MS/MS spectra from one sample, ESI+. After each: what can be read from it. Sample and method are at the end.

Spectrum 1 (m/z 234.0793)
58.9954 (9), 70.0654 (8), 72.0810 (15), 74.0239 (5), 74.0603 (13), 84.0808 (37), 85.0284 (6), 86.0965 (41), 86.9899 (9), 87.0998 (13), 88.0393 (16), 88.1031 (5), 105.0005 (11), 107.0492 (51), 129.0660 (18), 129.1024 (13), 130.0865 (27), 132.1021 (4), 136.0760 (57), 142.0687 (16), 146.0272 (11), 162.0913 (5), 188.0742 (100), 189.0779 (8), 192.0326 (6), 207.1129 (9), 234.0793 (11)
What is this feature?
Ion C9H16NO4S+, likely [M+H]+ of C9H15NO4S; structure open. Estimated probability 0.98. RT = 0.7 min.
Peak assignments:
- 58.9954 C2H3S+
- 70.0654 C4H8N+
- 72.0810 C4H10N+
- 74.0239 C2H4NO2+
- 74.0603 C3H8NO+
- 84.0808 C5H10N+
- 85.0284 C4H5O2+
- 86.0965 C5H12N+
- 86.9899 C3H3OS+
- 88.0393 C3H6NO2+
- 105.0005 C3H5O2S+
- 107.0492 C7H7O+
- 130.0865 C6H12NO2+
- 136.0760 C8H10NO+ (loss of CH6O3S)
- 142.0687 C7H12NS+ (loss of C2H4O4)
- 146.0272 C5H8NO2S+ (loss of C4H8O2)
- 188.0742 C8H14NO2S+ (loss of CH2O2)
- 192.0326 C6H10NO4S+ (loss of C3H6)
- 234.0793 precursor

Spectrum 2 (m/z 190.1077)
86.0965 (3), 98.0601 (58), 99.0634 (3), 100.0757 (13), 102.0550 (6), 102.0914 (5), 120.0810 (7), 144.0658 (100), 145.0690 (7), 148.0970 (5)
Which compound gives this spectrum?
The ion is C8H16NO4+. Estimated probability 1.00. RT = 0.9 min.
Peak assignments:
- 98.0601 C5H8NO+ (loss of C3H8O3)
- 100.0757 C5H10NO+ (loss of C3H6O3)
- 102.0550 C4H8NO2+ (loss of C4H8O2)
- 102.0914 C5H12NO+ (loss of C3H4O3)
- 144.0658 C6H10NO3+ (loss of C2H6O)
- 148.0970 C6H14NO3+ (loss of C2H2O)

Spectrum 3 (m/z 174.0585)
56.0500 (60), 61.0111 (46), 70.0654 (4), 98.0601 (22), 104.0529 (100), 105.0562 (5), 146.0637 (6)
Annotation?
The ion is C7H12NO2S+. Estimated probability 0.99. RT = 1.1 min.
Peak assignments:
- 56.0500 C3H6N+
- 61.0111 C2H5S+
- 98.0601 C5H8NO+ (loss of C2H4OS)
- 104.0529 C4H10NS+ (loss of C3H2O2)
- 146.0637 C6H12NOS+ (loss of CO)

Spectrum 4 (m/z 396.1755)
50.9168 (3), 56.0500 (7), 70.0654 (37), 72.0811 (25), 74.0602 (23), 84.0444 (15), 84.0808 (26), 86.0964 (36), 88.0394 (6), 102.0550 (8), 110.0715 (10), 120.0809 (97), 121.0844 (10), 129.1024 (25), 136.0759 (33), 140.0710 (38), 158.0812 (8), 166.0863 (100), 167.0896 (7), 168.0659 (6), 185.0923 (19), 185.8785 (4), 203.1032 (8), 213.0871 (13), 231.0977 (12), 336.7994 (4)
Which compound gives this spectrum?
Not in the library, but it fragments like Glu-Val-Phe (CC(C)C(NC(=O)C(N)CCC(=O)O)C(=O)NC(Cc1ccccc1)C(=O)O) offset by +1.9793 = +O -CH2. Ion C18H26N3O7+, neutral C18H25N3O7. The scaffold is a hypothesis. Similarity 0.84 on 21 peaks. RT = 1.8 min.
Peak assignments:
- 56.0500 C3H6N+
- 70.0654 C4H8N+
- 72.0811 C4H10N+
- 74.0602 C3H8NO+
- 84.0444 C4H6NO+
- 84.0808 C5H10N+
- 86.0964 C5H12N+
- 102.0550 C4H8NO2+
- 110.0715 C5H8N3+
- 120.0809 C8H10N+
- 129.1024 C6H13N2O+
- 136.0759 C8H10NO+
- 140.0710 C7H10NO2+
- 158.0812 C7H12NO3+
- 166.0863 C9H12NO2+
- 168.0659 C8H10NO3+
- 185.0923 C8H13N2O3+
- 203.1032 C8H15N2O4+
- 213.0871 C9H13N2O4+
- 231.0977 C9H15N2O5+

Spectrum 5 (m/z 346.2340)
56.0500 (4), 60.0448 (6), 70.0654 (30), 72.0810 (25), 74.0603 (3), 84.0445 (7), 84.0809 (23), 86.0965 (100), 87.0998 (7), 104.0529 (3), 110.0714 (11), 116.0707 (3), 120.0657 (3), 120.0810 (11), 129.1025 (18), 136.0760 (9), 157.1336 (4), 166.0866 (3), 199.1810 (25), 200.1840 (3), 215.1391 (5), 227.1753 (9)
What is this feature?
Ion C16H32N3O5+, likely [M+H]+ of C16H31N3O5; structure open. Estimated probability 0.96. RT = 2.0 min.
Peak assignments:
- 60.0448 C2H6NO+
- 70.0654 C4H8N+
- 72.0810 C4H10N+
- 84.0445 C4H6NO+
- 84.0809 C5H10N+
- 86.0965 C5H12N+
- 110.0714 C5H8N3+
- 120.0810 C8H10N+
- 129.1025 C6H13N2O+
- 136.0760 C8H10NO+
- 157.1336 C8H17N2O+
- 199.1810 C11H23N2O+
- 215.1391 C10H19N2O3+
- 227.1753 C12H23N2O2+

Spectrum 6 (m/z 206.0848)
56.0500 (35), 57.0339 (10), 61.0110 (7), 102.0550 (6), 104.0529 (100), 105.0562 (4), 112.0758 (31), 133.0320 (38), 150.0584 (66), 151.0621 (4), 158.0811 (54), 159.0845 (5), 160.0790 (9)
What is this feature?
[M+H]+ of C8H15NO3S; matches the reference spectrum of CCC(=O)NC(CCSC)C(=O)O. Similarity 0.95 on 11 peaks. RT = 2.1 min.
Peak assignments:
- 56.0500 C3H6N+
- 57.0339 C3H5O+
- 61.0110 C2H5S+
- 102.0550 C4H8NO2+
- 104.0529 C4H10NS+
- 112.0758 C6H10NO+ (loss of C2H6O2S)
- 133.0320 C5H9O2S+ (*C(CCSC)C(=O)O)
- 150.0584 C5H12NO2S+ (*NC(CCSC)C(=O)O)
- 158.0811 C7H12NO3+ (loss of CH4S)
- 160.0790 C7H14NOS+ (loss of CH2O2)

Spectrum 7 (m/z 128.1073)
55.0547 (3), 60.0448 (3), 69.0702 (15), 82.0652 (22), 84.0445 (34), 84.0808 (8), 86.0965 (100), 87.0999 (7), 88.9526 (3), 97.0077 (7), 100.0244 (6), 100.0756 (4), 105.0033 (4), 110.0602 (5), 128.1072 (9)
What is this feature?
The ion is C7H14NO+. Estimated probability 0.97. RT = 2.3 min.
Peak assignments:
- 69.0702 C5H9+ (loss of C2H5NO)
- 82.0652 C5H8N+ (loss of C2H6O)
- 84.0445 C4H6NO+ (loss of C3H8)
- 84.0808 C5H10N+ (loss of C2H4O)
- 86.0965 C5H12N+ (loss of C2H2O)
- 100.0756 C5H10NO+ (loss of C2H4)
- 128.1072 precursor

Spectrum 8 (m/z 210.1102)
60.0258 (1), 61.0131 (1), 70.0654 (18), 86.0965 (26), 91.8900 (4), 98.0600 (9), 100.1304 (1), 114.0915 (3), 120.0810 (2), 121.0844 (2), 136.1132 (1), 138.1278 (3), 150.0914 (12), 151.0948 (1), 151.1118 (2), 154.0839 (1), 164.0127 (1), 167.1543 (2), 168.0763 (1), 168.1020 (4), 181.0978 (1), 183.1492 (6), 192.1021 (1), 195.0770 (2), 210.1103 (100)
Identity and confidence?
Ion C9H17NNaO3+, likely [M+Na]+ of C9H17NO3; structure open. Likely class: Carboxylic acids and derivatives. This ion alone may not settle the call. Estimated probability 0.91. RT = 2.8 min.
Peak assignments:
- 70.0654 C4H8N+
- 86.0965 C5H12N+
- 98.0600 C5H8NO+
- 114.0915 C6H12NO+ (loss of C3H5NaO2)
- 120.0810 C8H10N+ (loss of CH7NaO3)
- 150.0914 C9H12NO+ (loss of H5NaO2)
- 154.0839 C6H13NNaO2+ (loss of C3H4O)
- 168.1020 C9H14NO2+ (loss of H3NaO)
- 210.1103 precursor

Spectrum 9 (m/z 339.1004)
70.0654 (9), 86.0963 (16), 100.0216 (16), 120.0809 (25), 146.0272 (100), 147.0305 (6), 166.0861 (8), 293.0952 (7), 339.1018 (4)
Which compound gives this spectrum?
Ion C15H19N2O5S+, likely [M+H]+ of C15H18N2O5S; structure open. Likely class: Carboxylic acids and derivatives. Estimated probability 0.97. RT = 3.0 min.
Candidates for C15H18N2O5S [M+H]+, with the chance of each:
- CC1(C(=O)NC(Cc2ccccc2)C(=O)O)NC(C(=O)O)CS1 (in silico) 19%
- O=C(O)C(Cc1ccccc1)NC(=O)C1CSCC(C(=O)O)N1 (in silico) 3%
- other 78%
Peak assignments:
- 70.0654 C4H8N+
- 86.0963 C5H12N+
- 100.0216 C4H6NS+
- 120.0809 C8H10N+
- 146.0272 C5H8NO2S+
- 166.0861 C9H12NO2+
- 293.0952 C14H17N2O3S+ (loss of CH2O2)
- 339.1018 precursor

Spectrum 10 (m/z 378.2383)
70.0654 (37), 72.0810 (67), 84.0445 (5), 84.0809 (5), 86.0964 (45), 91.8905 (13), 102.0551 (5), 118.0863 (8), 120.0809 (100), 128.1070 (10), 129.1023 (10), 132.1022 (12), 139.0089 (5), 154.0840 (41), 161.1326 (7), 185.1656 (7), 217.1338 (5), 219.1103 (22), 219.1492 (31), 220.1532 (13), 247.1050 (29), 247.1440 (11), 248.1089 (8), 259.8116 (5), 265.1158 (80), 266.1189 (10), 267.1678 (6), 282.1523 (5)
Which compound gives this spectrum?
The ion is C20H32N3O4+. Estimated probability 0.96. RT = 3.0 min.
Peak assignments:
- 70.0654 C4H8N+
- 72.0810 C4H10N+
- 84.0445 C4H6NO+
- 84.0809 C5H10N+
- 86.0964 C5H12N+
- 102.0551 C4H8NO2+
- 118.0863 C5H12NO2+
- 120.0809 C8H10N+
- 128.1070 C7H14NO+
- 129.1023 C6H13N2O+
- 132.1022 C6H14NO2+
- 161.1326 C12H17+
- 185.1656 C10H21N2O+
- 217.1338 C13H17N2O+
- 219.1492 C13H19N2O+
- 247.1440 C14H19N2O2+

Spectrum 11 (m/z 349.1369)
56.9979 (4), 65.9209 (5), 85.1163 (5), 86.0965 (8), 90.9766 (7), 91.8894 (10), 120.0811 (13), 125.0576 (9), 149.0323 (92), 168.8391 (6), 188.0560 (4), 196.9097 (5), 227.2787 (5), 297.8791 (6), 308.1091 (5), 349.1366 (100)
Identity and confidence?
Ion C15H22N2NaO6+, likely [M+Na]+ of C15H22N2O6; structure open. Estimated probability 0.96. RT = 3.4 min.
Candidates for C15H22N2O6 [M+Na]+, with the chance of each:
- Cc1cn(C2CC(OC(=O)C(C)(C)C)C(CO)O2)c(=O)[nH]c1=O (in silico) 5%
- Cc1cn(C2CC(O)C(COC(=O)C(C)(C)C)O2)c(=O)[nH]c1=O 5%
- CCCCC(=O)OC1CC(n2cc(C)c(=O)[nH]c2=O)OC1CO (in silico) 4%
- other 86%
Peak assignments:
- 86.0965 C5H12N+
- 120.0811 C8H10N+
- 125.0576 C5H10NaO2+
- 149.0323 C5H6N2NaO2+
- 188.0560 C7H10NO5+
- 349.1366 precursor

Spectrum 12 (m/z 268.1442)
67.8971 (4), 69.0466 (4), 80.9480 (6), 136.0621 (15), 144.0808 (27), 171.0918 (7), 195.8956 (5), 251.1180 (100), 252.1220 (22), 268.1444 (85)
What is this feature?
The ion is C16H18N3O+. Estimated probability 0.98. RT = 3.7 min.
Peak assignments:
- 144.0808 C10H10N+
- 171.0918 C11H11N2+ (loss of C5H7NO)
- 251.1180 C16H15N2O+ (loss of NH3)
- 268.1444 precursor

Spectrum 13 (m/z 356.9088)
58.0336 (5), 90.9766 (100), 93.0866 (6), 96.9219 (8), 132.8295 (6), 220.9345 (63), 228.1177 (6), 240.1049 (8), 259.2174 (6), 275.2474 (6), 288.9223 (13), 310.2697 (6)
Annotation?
Not annotated. RT = 4.1 min

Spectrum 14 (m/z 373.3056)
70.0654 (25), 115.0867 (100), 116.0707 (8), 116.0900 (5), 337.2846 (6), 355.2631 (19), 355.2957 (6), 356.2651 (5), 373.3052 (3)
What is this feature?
Ion C20H41N2O4+, likely [M+H]+ of C20H40N2O4; structure open. Estimated probability 0.97. RT = 4.3 min.
Peak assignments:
- 70.0654 C4H8N+
- 115.0867 C5H11N2O+
- 116.0707 C5H10NO2+
- 337.2846 C20H37N2O2+ (loss of 2 H2O)
- 355.2957 C20H39N2O3+ (loss of H2O)
- 373.3052 precursor

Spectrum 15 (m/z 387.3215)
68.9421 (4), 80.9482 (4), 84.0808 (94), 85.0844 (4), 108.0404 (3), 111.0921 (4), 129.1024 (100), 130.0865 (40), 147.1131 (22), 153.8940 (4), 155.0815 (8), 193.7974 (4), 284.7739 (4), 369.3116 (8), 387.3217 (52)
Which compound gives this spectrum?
Ion C21H43N2O4+, likely [M+H]+ of C21H42N2O4; structure open. Likely class: Carboxylic acids and derivatives. Estimated probability 0.98. RT = 4.3 min.
Peak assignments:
- 84.0808 C5H10N+
- 129.1024 C6H13N2O+
- 130.0865 C6H12NO2+
- 147.1131 C6H15N2O2+
- 155.0815 C7H11N2O2+
- 369.3116 C21H41N2O3+ (loss of H2O)
- 387.3217 precursor

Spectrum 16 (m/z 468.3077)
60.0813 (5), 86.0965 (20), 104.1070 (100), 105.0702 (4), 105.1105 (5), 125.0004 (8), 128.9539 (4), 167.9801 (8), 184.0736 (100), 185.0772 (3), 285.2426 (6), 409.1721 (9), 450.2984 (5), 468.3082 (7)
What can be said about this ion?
Lipid: LPC 14:0 (C22H46NO7P, [M+H]+). Branching and the place of the chain on the backbone are not determined. RT = 4.7 min.
Peak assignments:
- 60.0813 C3H10N+
- 86.0965 C5H12N+
- 104.1070 C5H14NO+
- 105.0702 C8H9+
- 125.0004 C2H6O4P+
- 184.0736 C5H15NO4P+
- 285.2426 C17H33O3+
- 450.2984 C22H45NO6P+ (loss of H2O)
- 468.3082 precursor

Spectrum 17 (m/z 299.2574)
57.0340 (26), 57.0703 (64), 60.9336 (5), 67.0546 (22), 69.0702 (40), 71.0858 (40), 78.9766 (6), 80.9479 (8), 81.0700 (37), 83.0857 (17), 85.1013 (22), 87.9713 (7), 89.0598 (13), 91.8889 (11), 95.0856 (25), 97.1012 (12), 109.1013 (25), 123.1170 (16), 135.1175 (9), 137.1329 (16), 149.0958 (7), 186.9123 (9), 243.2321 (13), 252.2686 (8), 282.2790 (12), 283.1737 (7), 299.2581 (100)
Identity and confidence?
The ion is C18H35O3+. Estimated probability 1.00. RT = 4.8 min.
Peak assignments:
- 57.0340 C3H5O+
- 57.0703 C4H9+
- 67.0546 C5H7+
- 69.0702 C5H9+
- 71.0858 C5H11+
- 81.0700 C6H9+
- 83.0857 C6H11+
- 85.1013 C6H13+
- 95.0856 C7H11+
- 97.1012 C7H13+
- 109.1013 C8H13+
- 123.1170 C9H15+
- 135.1175 C10H15+
- 137.1329 C10H17+
- 149.0958 C10H13O+
- 243.2321 C15H31O2+ (loss of C3H4O)
- 299.2581 precursor

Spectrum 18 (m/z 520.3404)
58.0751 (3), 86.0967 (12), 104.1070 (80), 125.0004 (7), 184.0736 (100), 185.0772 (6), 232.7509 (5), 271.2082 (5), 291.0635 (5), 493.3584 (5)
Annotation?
Lipid: LPC 18:2 (C26H50NO7P, [M+H]+). Double-bond position and branching are not determined. RT = 5.1 min.
Peak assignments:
- 86.0967 C5H12N+
- 104.1070 C5H14NO+
- 125.0004 C2H6O4P+
- 184.0736 C5H15NO4P+

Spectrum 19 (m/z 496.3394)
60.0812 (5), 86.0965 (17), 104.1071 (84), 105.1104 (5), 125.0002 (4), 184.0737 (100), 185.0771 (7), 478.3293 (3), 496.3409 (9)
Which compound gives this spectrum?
[M+H]+ of LPC 16:0, C24H50NO7P (rule-based lipid annotation). The spectrum gives chain length, not branching or attachment site. RT = 5.3 min.
Peak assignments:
- 60.0812 C3H10N+
- 86.0965 C5H12N+
- 104.1071 C5H14NO+
- 125.0002 C2H6O4P+
- 184.0737 C5H15NO4P+
- 496.3409 precursor

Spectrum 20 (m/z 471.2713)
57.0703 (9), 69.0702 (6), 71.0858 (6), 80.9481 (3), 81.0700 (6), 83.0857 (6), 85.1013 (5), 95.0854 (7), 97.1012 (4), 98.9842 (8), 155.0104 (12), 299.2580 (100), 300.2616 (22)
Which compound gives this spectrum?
[M+H]+ of LPG 15:0, C21H43O9P. Estimated probability 0.92. RT = 5.3 min.
Peak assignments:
- 57.0703 C4H9+
- 69.0702 C5H9+
- 71.0858 C5H11+
- 81.0700 C6H9+
- 83.0857 C6H11+
- 85.1013 C6H13+
- 95.0854 C7H11+
- 97.1012 C7H13+
- 98.9842 H4O4P+
- 155.0104 C3H8O5P+
- 299.2580 C18H35O3+

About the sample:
Sample origin: Akkermansia muciniphila
MS platform: Q Exactive
Study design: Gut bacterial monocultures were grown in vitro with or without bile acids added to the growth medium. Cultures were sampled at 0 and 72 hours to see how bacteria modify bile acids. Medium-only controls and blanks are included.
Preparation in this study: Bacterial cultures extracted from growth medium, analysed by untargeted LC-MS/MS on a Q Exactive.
Strain: G000020225 | Akkermansia muciniphila ATCC BAA-835
Treatment: bile acids added
Material: bacterial culture
Time: 72 h
Study: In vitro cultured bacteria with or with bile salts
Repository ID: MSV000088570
